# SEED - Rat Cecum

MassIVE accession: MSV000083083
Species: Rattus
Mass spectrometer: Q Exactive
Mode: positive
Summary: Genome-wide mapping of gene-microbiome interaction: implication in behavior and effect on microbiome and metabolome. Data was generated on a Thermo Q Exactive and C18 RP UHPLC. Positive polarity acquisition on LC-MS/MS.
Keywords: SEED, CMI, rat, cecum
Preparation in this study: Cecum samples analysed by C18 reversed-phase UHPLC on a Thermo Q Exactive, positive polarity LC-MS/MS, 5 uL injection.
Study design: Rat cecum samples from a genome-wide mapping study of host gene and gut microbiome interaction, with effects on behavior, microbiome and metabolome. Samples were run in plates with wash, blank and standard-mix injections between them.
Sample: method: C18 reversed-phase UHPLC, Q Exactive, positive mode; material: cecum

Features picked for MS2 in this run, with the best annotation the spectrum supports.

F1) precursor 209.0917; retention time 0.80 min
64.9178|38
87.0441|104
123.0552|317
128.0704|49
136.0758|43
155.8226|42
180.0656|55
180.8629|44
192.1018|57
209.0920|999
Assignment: Likely formula C10H12N2O3 ([M+H]+, ion C10H13N2O3+).
Peaks:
m/z 87.0441 C4H7O2+
m/z 123.0552 C6H7N2O+
m/z 128.0704 C6H10NO2+
m/z 136.0758 C8H10NO+
m/z 180.0656 C9H10NO3+
m/z 209.0920 C10H13N2O3+ precursor
Candidates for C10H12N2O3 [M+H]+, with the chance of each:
0.47 Allobarbital, C=CCC1(CC=C)C(=O)NC(=O)NC1=O
0.53 not listed

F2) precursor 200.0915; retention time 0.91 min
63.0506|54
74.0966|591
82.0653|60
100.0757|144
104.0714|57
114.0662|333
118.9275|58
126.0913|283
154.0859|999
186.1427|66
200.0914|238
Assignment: Composition C9H14NO4+; not identified further.
Peaks:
m/z 82.0653 C5H8N+
m/z 100.0757 C5H10NO+
m/z 104.0714 C4H10NO2+
m/z 126.0913 C7H12NO+
m/z 154.0859 C8H12NO2+
m/z 200.0914 C9H14NO4+ precursor
Candidates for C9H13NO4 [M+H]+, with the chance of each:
0.23 1-(2-oxopropanoyl)piperidine-2-carboxylic acid, CC(=O)C(=O)N1CCCCC1C(=O)O
0.06 1-(2-oxobutanoyl)pyrrolidine-2-carboxylic acid, CCC(=O)C(=O)N1CCCC1C(=O)O
0.71 not listed

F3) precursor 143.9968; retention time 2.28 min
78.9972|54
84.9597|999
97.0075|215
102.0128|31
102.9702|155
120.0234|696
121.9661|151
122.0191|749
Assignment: Unassigned.

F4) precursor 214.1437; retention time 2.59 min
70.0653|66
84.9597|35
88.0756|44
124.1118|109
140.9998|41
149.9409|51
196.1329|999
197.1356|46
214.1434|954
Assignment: Composition C11H20NO3+; not identified further.
Peaks:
m/z 70.0653 C4H8N+
m/z 88.0756 C4H10NO+
m/z 124.1118 C8H14N+
m/z 196.1329 C11H18NO2+
m/z 214.1434 C11H20NO3+ precursor
